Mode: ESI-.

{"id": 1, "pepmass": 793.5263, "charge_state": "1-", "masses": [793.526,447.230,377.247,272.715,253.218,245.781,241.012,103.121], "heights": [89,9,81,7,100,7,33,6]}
Ion C41H78O12P-, likely [M-H]- of C41H79O12P; structure open.
Fragment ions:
- 241.012 C6H10O8P-
- 253.218 C16H29O2-
- 377.247 C19H38O5P-
- 793.526 C41H78O12P- precursor

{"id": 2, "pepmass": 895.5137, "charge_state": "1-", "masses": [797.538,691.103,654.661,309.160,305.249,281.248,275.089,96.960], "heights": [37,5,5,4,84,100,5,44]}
Lipid PI 36:3 (C45H81O13P, [M+Cl]-); chains and positions are not fixed. Another ion of the same compound would help confirm this.
Fragment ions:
- 281.248 C18H33O2-
- 305.249 C20H33O2-

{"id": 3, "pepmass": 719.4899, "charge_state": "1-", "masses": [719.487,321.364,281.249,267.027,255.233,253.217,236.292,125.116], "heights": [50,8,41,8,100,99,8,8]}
Ion C38H72O10P-, likely [M-H]- of C38H73O10P; structure open. Class: Glycerophospholipids.
Fragment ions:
- 253.217 C16H29O2-
- 255.233 C16H31O2-
- 267.027 C8H12O8P-
- 281.249 C18H33O2-
- 719.487 C38H72O10P- precursor

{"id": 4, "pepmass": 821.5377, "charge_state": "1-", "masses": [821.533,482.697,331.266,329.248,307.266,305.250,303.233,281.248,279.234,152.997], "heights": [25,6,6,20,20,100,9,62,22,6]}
[M-H]- of PG 20:3_20:3, C46H79O10P (rule-based lipid annotation).
Fragment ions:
- 152.997 C3H6O5P-
- 279.234 C18H31O2-
- 281.248 C18H33O2-
- 303.233 C20H31O2-
- 305.250 C20H33O2-
- 329.248 C22H33O2-
- 821.533 C46H78O10P- precursor

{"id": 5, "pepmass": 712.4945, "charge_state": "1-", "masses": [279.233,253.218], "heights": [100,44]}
phosphatidylethanolamine; PE 16:1_18:2; C39H72NO8P; [M-H]-.
Fragment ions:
- 253.218 C16H29O2-
- 279.233 C18H31O2-

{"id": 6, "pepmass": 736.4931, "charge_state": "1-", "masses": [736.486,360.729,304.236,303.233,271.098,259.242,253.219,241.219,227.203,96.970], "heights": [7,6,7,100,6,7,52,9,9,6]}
Ion C41H71NO8P-, likely [M-H]- of C41H72NO8P; structure open.
Fragment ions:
- 96.970 H2O4P-
- 227.203 C14H27O2-
- 271.098 C16H15O4-
- 303.233 C20H31O2-
- 736.486 C41H71NO8P- precursor

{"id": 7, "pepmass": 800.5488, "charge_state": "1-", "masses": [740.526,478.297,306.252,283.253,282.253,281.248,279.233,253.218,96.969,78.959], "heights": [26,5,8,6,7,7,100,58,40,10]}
Head-group and chain ions give phosphatidylcholine: PC 16:1_18:2, C42H78NO8P, [M+HCOO]-. Double-bond positions are not determined.
Fragment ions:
- 78.959 O3P-
- 96.969 H2O4P-
- 253.218 C16H29O2-
- 279.233 C18H31O2-
- 281.248 C18H33O2-
- 740.526 C41H75NO8P- (loss of C2H4O2)

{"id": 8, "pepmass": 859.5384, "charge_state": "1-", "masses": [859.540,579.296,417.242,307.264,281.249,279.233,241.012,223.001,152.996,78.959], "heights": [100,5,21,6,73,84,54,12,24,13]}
[M-H]- of PI 18:1_18:2, C45H81O13P (rule-based lipid annotation).
Fragment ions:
- 78.959 O3P-
- 152.996 C3H6O5P-
- 223.001 C6H8O7P-
- 241.012 C6H10O8P-
- 279.233 C18H31O2-
- 281.249 C18H33O2-
- 307.264 C20H35O2-
- 417.242 C21H38O6P-
- 579.296 C27H48O11P-
- 859.540 C45H80O13P- precursor

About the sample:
Organism: Homo sapiens
Instrument: Thermo Q Exactive Orbitrap
Preparation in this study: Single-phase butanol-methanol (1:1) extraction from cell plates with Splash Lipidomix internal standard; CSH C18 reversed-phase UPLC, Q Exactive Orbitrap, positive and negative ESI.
Extract: butanol-methanol (1:1)
Method: negative polarity, reversed-phase C18
Strain: LNCaP AI
Material: LNCaP AI cells
This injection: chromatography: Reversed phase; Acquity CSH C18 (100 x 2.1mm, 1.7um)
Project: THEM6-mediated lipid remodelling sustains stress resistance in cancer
